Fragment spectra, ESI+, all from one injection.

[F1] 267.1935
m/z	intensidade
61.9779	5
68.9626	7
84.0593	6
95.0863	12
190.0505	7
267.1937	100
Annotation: No annotation. It comes off at 15.6 min.

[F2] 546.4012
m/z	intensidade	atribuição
71.0864	49	C5H11+
85.1020	40	C6H13+
89.0604	100
121.0654	50	C8H9O+
133.0865	87
147.0809	12	C10H11O+
165.0919	32	C10H13O2+
247.2064	27	C17H27O+
291.2326	33	C19H31O2+
403.2330	12	C20H35O8+
Annotation: C29H56NO8+; most likely C29H52O8 as [M+NH4]+. No structure assigned. Likely class: Phenol ethers. It comes off at 16.0 min.
Candidates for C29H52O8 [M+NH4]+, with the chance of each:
  CCCCCCCCCc1ccc(OCCOCCOCCOCCOCCOCCOCCO)cc1 (0.49)
  CCCCCCC(C)(C)c1ccc(OCCOCCOCCOCCOCCOCCOCCO)cc1 (0.06)
  CCC(C)CCC(CC)c1ccc(OCCOCCOCCOCCOCCOCCOCCO)cc1 (0.05)
  CC(C)CCCCCCc1ccc(OCCOCCOCCOCCOCCOCCOCCO)cc1 (0.03)
  none of these (0.37)

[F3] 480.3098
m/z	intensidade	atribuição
62.0610	21	C2H8NO+
69.0708	5	C5H9+
81.0706	5	C6H9+
83.0864	6	C6H11+
95.0863	14	C7H11+
155.0111	4	C3H8O5P+
308.2957	13	C20H38NO+
332.1421	4
339.2901	100	C21H39O3+
382.7924	4
Annotation: Fragments are those of a lysophosphatidylethanolamine. Mass fits LPE 18:1, C23H46NO7P, as [M+H]+. It comes off at 16.6 min.

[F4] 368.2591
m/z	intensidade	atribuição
81.0706	7	C6H9+
95.0863	14	C7H11+
109.1018	8	C8H13+
121.1017	3
134.0605	11	C8H8NO+
135.1172	8	C10H15+
150.0554	100	C8H8NO2+
163.1487	8	C12H19+
190.0867	7	C11H12NO2+
368.2593	49	C24H34NO2+ (precursor)
Annotation: Ion formula C24H34NO2+; adduct and structure open. Likely class: Prenol lipids. It comes off at 14.9 min.

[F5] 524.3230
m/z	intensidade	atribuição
89.0605	89
105.0706	91	C8H9+
121.0653	100	C8H9O+
133.0864	71
147.0808	9	C10H11O+
165.0915	13	C10H13O2+
177.1126	21
269.1544	24	C18H21O2+
403.2332	25	C20H35O8+
507.2955	20	C28H43O8+ (NH3 lost)
Annotation: Ion formula probably C28H46NO8+. It comes off at 14.3 min.

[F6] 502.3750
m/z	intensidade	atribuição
57.0708	26	C4H9+
71.0864	41	C5H11+
85.1020	31	C6H13+
89.0605	100
121.0652	60	C8H9O+
133.0864	72
165.0915	44	C10H13O2+
247.2062	24	C17H27O+
291.2326	35
359.2073	37	C18H31O7+
Annotation: Ion formula C27H52NO7+; adduct and structure open. Likely class: Benzene and substituted derivatives. It comes off at 16.0 min.

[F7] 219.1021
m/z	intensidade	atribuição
95.0497	27	C6H7O+
105.0453	12
141.0008	30
149.0963	12	C10H13O+ (C3H2O2 lost)
159.0806	5	C11H11O+ (C2H4O2 lost)
163.1122	5	C11H15O+ (C2O2 lost)
173.0968	9	C12H13O+ (CH2O2 lost)
177.0915	87	C11H13O2+ (C2H2O lost)
191.1072	31	C12H15O2+ (CO lost)
219.1020	100	C13H15O3+ (precursor)
Annotation: Ion formula C13H15O3+; adduct and structure open. It comes off at 14.6 min.
Candidates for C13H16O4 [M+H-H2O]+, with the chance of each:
  CC12CCC(=O)C(CCC(=O)O)=C1CCC2=O (0.08)
  CC1(C)CC(=O)C2=C(C1)OC1OC(=O)CC21C (0.04)
  none of these (0.88)

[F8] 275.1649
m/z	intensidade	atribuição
57.0708	23	C4H9+
175.0759	65	C11H11O2+
175.1124	29	C12H15O+
177.0916	45	C11H13O2+ (C6H10O lost)
191.1071	19	C12H15O2+ (C5H8O lost)
205.1593	33	C14H21O+ (C3H2O2 lost)
219.1020	100	C13H15O3+ (C4H8 lost)
233.1541	60	C15H21O2+ (C2H2O lost)
247.1697	26	C16H23O2+ (CO lost)
275.1645	83	C17H23O3+ (precursor)
Annotation: Ion formula C17H23O3+; adduct and structure open. It comes off at 14.6 min.

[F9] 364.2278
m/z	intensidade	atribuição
106.0657	36	C7H8N+
118.0656	5	C8H8N+
134.0605	76	C8H8NO+
144.0810	5	C10H10N+
146.0970	24	C10H12N+
150.0554	15	C8H8NO2+
159.1168	8	C12H15+
174.0920	5	C11H12NO+
175.1125	30	C12H15O+
364.2278	100	C24H30NO2+ (precursor)
Annotation: Ion formula C24H30NO2+; adduct and structure open. It comes off at 14.8 min.

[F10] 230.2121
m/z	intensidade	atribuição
57.0708	12	C4H9+
58.0660	63	C3H8N+
62.0609	17	C2H8NO+
71.0863	7	C5H11+
72.0452	7	C3H6NO+
184.2065	9	C12H26N+ (CH2O2 lost)
202.2171	100	C12H28NO+ (CO lost)
212.2014	30	C13H26NO+ (H2O lost)
212.2377	6
230.2120	59	C13H28NO2+ (precursor)
Annotation: C13H28NO2+; most likely C13H27NO2 as [M+H]+. No structure assigned. It comes off at 14.4 min.

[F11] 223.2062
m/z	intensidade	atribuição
57.0708	4	C4H9+
69.0344	22	C4H5O+
69.0707	6	C5H9+
83.0499	3	C5H7O+
83.0862	3	C6H11+
97.0656	6	C6H9O+
107.0863	4	C8H11+
125.0965	11	C8H13O+ (C7H14 lost)
153.1280	5	C10H17O+ (C5H10 lost)
223.2062	100	C15H27O+ (precursor)
Annotation: C15H27O+; most likely C15H26O as [M+H]+. No structure assigned. It comes off at 15.7 min.
Candidates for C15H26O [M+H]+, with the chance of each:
  3-heptyl-5,5-dimethylcyclohex-2-en-1-one, CCCCCCCC1=CC(=O)CC(C)(C)C1 (0.43)
  none of these (0.57)

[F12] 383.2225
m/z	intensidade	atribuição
81.0707	28	C6H9+
95.0864	19	C7H11+
107.0499	17	C7H7O+
133.0289	17	C8H5O2+
135.0444	19	C8H7O2+
151.0394	65	C8H7O3+
189.0916	17	C12H13O2+
201.0914	28	C13H13O2+
365.2124	68	C24H29O3+ (H2O lost)
383.2223	100	C24H31O4+ (precursor)
Annotation: Ion formula C24H31O4+; adduct and structure open. It comes off at 15.1 min.

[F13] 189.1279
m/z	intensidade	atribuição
98.9761	3
105.0706	5	C8H9+ (C5H8O lost)
107.0498	7	C7H7O+ (C6H10 lost)
121.0653	6	C8H9O+ (C5H8 lost)
133.0652	18	C9H9O+ (C4H8 lost)
133.1016	5	C10H13+ (C3H4O lost)
146.0731	5
147.0808	6	C10H11O+ (C3H6 lost)
161.0965	100	C11H13O+ (C2H4 lost)
189.1280	63	C13H17O+ (precursor)
Annotation: Ion formula C13H17O+; adduct and structure open. It comes off at 14.4 min.

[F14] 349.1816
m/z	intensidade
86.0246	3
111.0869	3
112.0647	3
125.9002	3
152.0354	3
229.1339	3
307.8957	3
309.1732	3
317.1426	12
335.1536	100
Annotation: Unknown. It comes off at 14.4 min.

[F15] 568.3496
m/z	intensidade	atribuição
89.0605	100	C4H9O2+
105.0705	84	C8H9+
121.0653	98	C8H9O+
131.0862	15	C10H11+
133.0865	70	C6H13O3+
147.0813	13	C10H11O+
165.0916	15	C10H13O2+
177.1126	16	C8H17O4+
269.1543	32	C18H21O2+
551.3250	11	C30H47O9+ (NH3 lost)
Annotation: Ion formula C30H50NO9+; adduct and structure open. It comes off at 14.3 min.

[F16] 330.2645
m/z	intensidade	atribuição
128.1438	100	C8H18N+
130.0504	16	C5H8NO3+
142.1229	10	C8H16NO+
148.0608	16	C5H10NO4+
170.1543	11	C10H20NO+
172.1345	7	C9H18NO2+
188.1650	39	C10H22NO2+
270.2431	11	C16H32NO2+ (C2H4O2 lost)
312.2531	18
330.2646	12	C18H36NO4+ (precursor)
Annotation: C18H36NO4+; most likely C18H35NO4 as [M+H]+. No structure assigned. It comes off at 14.8 min.

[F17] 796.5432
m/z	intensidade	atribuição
57.0708	53	C4H9+
87.0448	13	C4H7O2+
89.0605	100	C4H9O2+
121.0653	11	C8H9O+
133.0863	62	C6H13O3+
233.1904	12	C16H25O+
277.2171	15	C18H29O2+
419.4272	8	C29H55O+
453.3591	8	C27H49O5+
691.6516	8
Annotation: C40H78NO14+; most likely C40H74O14 as [M+NH4]+. No structure assigned. Likely class: Benzene and substituted derivatives. It comes off at 15.6 min.
Candidates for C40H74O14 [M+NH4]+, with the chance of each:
  Triton X-100.13, CC(C)(C)CC(C)(C)c1ccc(OCCOCCOCCOCCOCCOCCOCCOCCOCCOCCOCCOCCOCCO)cc1 (0.48)
  CCCCCCCCc1ccc(OCCOCCOCCOCCOCCOCCOCCOCCOCCOCCOCCOCCOCCO)cc1 (0.15)
  none of these (0.37)

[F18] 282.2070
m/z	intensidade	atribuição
52.0368	4
57.0708	12	C4H9+
71.0385	4
85.9318	5
94.9586	5
111.0446	21	C6H7O2+
153.0550	100	C8H9O3+
181.7809	5
209.1176	32	C12H17O3+ (C4H11N lost)
234.0762	6
Annotation: C16H28NO3+; most likely C16H24O3 as [M+NH4]+. No structure assigned. It comes off at 14.6 min.
Candidates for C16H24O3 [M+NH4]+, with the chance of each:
  (3,5-ditert-butyl-4-hydroxyphenyl) acetate, CC(=O)Oc1cc(C(C)(C)C)c(O)c(C(C)(C)C)c1 (0.13)
  none of these (0.87)

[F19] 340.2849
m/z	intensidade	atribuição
67.0551	45	C5H7+
69.0707	65	C5H9+
81.0706	80	C6H9+
83.0863	63	C6H11+
95.0862	91	C7H11+
97.1019	49	C7H13+
109.1018	53	C8H13+
245.2268	91	C18H29+ (C2H9NO3 lost)
263.2375	100	C18H31O+ (C2H7NO2 lost)
280.2643	71
Annotation: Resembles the [M+CH3CN+H]+ spectrum of Neodihydroprotolichesterinic acid (CC1C(=O)OC(CCCCCCCCCC(C)(C)C)C1C(=O)O, m/z 368.2795); the precursor differs by -CO. That gives C18H34O3 ([M+CH3CN+H]+). The link is tentative. It comes off at 14.9 min.

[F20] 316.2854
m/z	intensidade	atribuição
57.0707	4	C4H9+
62.0609	3
88.0764	10	C4H10NO+
106.0868	19	C4H12NO2+
256.2640	100	C16H34NO+ (C2H4O2 lost)
316.2853	52	C18H38NO3+ (precursor)
Annotation: Ion formula C18H38NO3+; adduct and structure open. It comes off at 15.1 min.

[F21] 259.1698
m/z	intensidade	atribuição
107.0862	9	C8H11+
121.1017	12	C9H13+
131.0859	14	C10H11+
149.0966	46	C10H13O+
151.1122	31	C10H15O+
157.0845	9
159.1174	10	C12H15+
213.1474	27
241.1592	23	C17H21O+ (H2O lost)
259.1699	100	C17H23O2+ (precursor)
Annotation: Ion formula C17H23O2+; adduct and structure open. It comes off at 14.3 min.

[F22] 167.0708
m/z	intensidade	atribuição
95.0499	10	C6H7O+ (C3H4O2 lost)
98.9760	4
102.9689	20
107.0498	100	C7H7O+ (C2H4O2 lost)
107.0862	4
120.9794	13
121.0654	5	C8H9O+ (CH2O2 lost)
138.9896	6
139.1234	4
167.0706	11	C9H11O3+ (precursor)
Annotation: C9H11O3+; most likely C9H10O3 as [M+H]+. No structure assigned. It comes off at 14.5 min.
Candidates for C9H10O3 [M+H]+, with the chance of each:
  3-(4-hydroxyphenyl)propionic acid, O=C(O)CCc1ccc(O)cc1 (0.10)
  methyl 4-hydroxyphenylacetate, COC(=O)Cc1ccc(O)cc1 (0.04)
  none of these (0.86)

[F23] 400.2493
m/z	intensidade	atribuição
81.0706	8	C6H9+
106.0658	4
127.0762	4	C7H11O2+
134.0603	12	C8H8NO+
135.1173	3
150.0554	100	C8H8NO2+
190.0870	3
364.2280	57	C24H30NO2+ (2 H2O lost)
382.2385	64	C24H32NO3+ (H2O lost)
400.2496	18	C24H34NO4+ (precursor)
Annotation: Ion formula C24H34NO4+; adduct and structure open. It comes off at 14.8 min.

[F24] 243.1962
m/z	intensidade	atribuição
67.0551	11	C5H7+
81.0707	17	C6H9+
83.0863	31	C6H11+
95.0863	100	C7H11+
109.1017	73	C8H13+
123.1171	8	C9H15+
165.1642	54	C12H21+ (C2H6O3 lost)
183.1749	61	C12H23O+ (C2H4O2 lost)
204.1246	10
215.1187	10
Annotation: Ion formula C14H27O3+; adduct and structure open. It comes off at 15.0 min.

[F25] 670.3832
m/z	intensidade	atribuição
70.0660	100	C4H8N+
217.1342	5	C13H17N2O+
245.1281	3
279.1704	4
295.1654	24	C15H23N2O4+
314.1870	5	C18H24N3O2+
376.2231	3
392.2189	12	C20H30N3O5+
473.2770	26	C25H37N4O5+
482.0616	3
Annotation: C35H52N5O8+; most likely C35H51N5O8 as [M+H]+. No structure assigned. Likely class: Polypeptides. It comes off at 14.1 min.

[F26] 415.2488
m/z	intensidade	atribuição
81.0707	6	C6H9+
95.0861	3
109.1018	3
119.0859	11	C9H11+
135.0442	3
151.0392	17	C8H7O3+
201.0917	6	C13H13O2+
365.2119	23	C24H29O3+ (CH6O2 lost)
383.2225	45	C24H31O4+ (CH4O lost)
401.2332	100	C24H33O5+ (CH2 lost)
Annotation: Ion formula C25H35O5+; adduct and structure open. It comes off at 15.1 min.

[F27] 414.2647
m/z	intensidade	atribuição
81.0707	3
106.0658	9	C7H8N+
133.1017	3
134.0605	38	C8H8NO+
150.0554	34	C8H8NO2+
159.1170	3
164.0711	32	C9H10NO2+
364.2281	35	C24H30NO2+ (CH6O2 lost)
382.2386	100	C24H32NO3+ (CH4O lost)
400.2492	20	C24H34NO4+ (CH2 lost)
Annotation: Ion formula C25H36NO4+; adduct and structure open. It comes off at 14.8 min.

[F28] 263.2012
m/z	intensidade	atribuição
81.0707	35	C6H9+
93.0706	29	C7H9+
95.0863	35	C7H11+
107.0862	41	C8H11+
109.1017	33	C8H13+
121.1019	37	C9H13+
135.1174	30	C10H15+
149.1328	62	C11H17+
203.1799	39	C15H23+ (C2H4O2 lost)
263.2010	100	C17H27O2+ (precursor)
Annotation: Ion formula C17H27O2+; adduct and structure open. It comes off at 14.4 min.

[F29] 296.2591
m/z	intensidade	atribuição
57.0708	100	C4H9+
67.0552	25	C5H7+
81.0706	29	C6H9+
95.0861	23	C7H11+
109.1017	28	C8H13+
127.1123	91	C8H15O+
135.1174	26	C10H15+
169.1229	40	C10H17O2+
279.2324	82	C18H31O2+ (NH3 lost)
296.2590	29	C18H34NO2+ (precursor)
Annotation: Ion formula C18H34NO2+; adduct and structure open. It comes off at 15.0 min.

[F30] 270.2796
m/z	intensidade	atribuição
57.0708	19	C4H9+
65.9467	3
71.0863	26	C5H11+
104.9929	14
105.0936	3
105.9965	5
138.8929	3
158.1544	30	C9H20NO+
213.0584	4
270.2799	100	C17H36NO+ (precursor)
Annotation: C17H36NO+; most likely C17H35NO as [M+H]+. No structure assigned. It comes off at 16.6 min.
Candidates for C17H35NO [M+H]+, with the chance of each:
  N,N-bis(2-ethylhexyl)formamide, CCCCC(CC)CN(C=O)CC(CC)CCCC (0.28)
  N,N-dioctylformamide, CCCCCCCCN(C=O)CCCCCCCC (0.06)
  N-octylnonanamide, CCCCCCCCNC(=O)CCCCCCCC (0.04)
  none of these (0.62)

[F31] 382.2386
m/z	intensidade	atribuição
81.0706	13	C6H9+
106.0657	30	C7H8N+
133.1015	11	C10H13+
134.0605	100	C8H8NO+
146.0967	15	C10H12N+
150.0555	100	C8H8NO2+
175.1124	15	C12H15O+
346.2176	11	C24H28NO+ (2 H2O lost)
364.2279	90	C24H30NO2+ (H2O lost)
382.2383	41	C24H32NO3+ (precursor)
Annotation: Ion formula C24H32NO3+; adduct and structure open. It comes off at 14.8 min.

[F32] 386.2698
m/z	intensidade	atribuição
95.0864	18	C7H11+
121.1021	5	C9H13+
134.0604	5	C8H8NO+
150.0554	100	C8H8NO2+
190.0862	5	C11H12NO2+
225.8186	6
252.0661	6
286.1795	5
331.8547	6
368.2593	44	C24H34NO2+ (H2O lost)
Annotation: C24H36NO3+; most likely C24H35NO3 as [M+H]+. No structure assigned. It comes off at 14.9 min.
Candidates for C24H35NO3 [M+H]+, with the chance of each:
  CCC1(C)C(C)CCC2C(C)(C)C(O)CCC21Oc1cccc2c(O)[nH]cc12 (0.17)
  none of these (0.83)

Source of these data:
Sample origin: Pseudomonas putida
MS platform: Q Exactive
Preparation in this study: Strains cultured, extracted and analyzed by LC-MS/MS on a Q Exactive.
Strain: PC2
Study: Tiny Earth JGI strains Batch 1
Tags: Tiny Earth, JGI, Antibiotic Discovery
Accession: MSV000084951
